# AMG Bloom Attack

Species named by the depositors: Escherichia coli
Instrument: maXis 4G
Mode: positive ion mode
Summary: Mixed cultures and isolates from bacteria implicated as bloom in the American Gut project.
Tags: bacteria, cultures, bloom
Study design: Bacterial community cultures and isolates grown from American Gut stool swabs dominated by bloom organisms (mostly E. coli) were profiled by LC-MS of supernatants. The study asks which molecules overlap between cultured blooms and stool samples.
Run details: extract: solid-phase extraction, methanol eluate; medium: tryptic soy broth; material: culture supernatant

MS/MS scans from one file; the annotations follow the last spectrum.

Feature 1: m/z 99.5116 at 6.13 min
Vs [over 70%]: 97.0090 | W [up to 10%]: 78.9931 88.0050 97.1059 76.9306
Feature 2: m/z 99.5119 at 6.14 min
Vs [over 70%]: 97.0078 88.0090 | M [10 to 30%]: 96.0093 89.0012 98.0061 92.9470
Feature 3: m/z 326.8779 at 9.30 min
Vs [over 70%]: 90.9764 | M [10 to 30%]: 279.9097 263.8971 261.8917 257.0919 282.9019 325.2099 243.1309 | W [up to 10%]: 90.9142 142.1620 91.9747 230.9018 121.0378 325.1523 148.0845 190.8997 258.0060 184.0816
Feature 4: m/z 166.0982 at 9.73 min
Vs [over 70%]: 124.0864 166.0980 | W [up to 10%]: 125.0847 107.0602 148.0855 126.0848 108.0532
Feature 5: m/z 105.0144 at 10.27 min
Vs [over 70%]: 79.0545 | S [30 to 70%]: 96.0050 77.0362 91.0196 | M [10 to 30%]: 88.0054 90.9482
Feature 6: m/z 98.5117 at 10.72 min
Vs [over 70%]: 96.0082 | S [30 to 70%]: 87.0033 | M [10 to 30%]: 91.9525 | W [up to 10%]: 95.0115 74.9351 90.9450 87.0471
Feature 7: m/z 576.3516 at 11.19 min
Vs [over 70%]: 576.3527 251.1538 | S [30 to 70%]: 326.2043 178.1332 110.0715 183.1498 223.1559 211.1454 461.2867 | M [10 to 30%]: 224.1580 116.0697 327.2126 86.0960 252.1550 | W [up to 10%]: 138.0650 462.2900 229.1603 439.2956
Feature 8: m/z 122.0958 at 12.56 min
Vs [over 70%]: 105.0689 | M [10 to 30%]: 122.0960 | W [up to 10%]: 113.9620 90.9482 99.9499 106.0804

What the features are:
1 (99.5116): Unknown.
2 (99.5119): No confident match or formula.
3 (326.8779): No confident match or formula.
4 (166.0982): Ion C8H12N3O+, likely [M+H]+ of C8H11N3O; structure open. Estimated probability 0.97.
Peaks: 107.0602 C6H7N2+ (C2H5NO lost); 124.0864 C6H10N3+ (C2H2O lost); 148.0855 C8H10N3+ (H2O lost); 166.0980 precursor
5 (105.0144): No annotation.
6 (98.5117): No annotation.
7 (576.3516): Ion C28H46N7O6+, likely [M+H]+ of C28H45N7O6; structure open. Class: Polypeptides.
Peaks: 86.0960 C5H12N+; 110.0715 C5H8N3+; 116.0697 C5H10NO2+; 138.0650 C6H8N3O+; 178.1332 C10H16N3+; 183.1498 C10H19N2O+; 223.1559 C11H19N4O+; 229.1603 C16H21O+; 251.1538 C17H19N2+; 576.3527 precursor
Chance of each structure for C28H45N7O6 [M+H]+: CC(C)CC(NC(=O)C1CCCN1C(=O)C(CC(C)C)NC(=O)C(N)Cc1cnc[nH]1)C(=O)N1CCCC1C(=O)O 0.13; CCC(C)C(NC(=O)C1CCCN1C(=O)C(NC(=O)C(N)Cc1cnc[nH]1)C(C)CC)C(=O)N1CCCC1C(=O)O (in silico) 0.04; CCC(C)C(NC(=O)C(N)Cc1cnc[nH]1)C(=O)N1CCCC1C(=O)NC(CC(C)C)C(=O)N1CCCC1C(=O)O (in silico) 0.03; something else 0.80
8 (122.0958): The ion is C8H12N+. Class: Benzene and substituted derivatives. Estimated probability 0.98.
Peaks: 105.0689 C8H9+ (NH3 lost); 122.0960 precursor
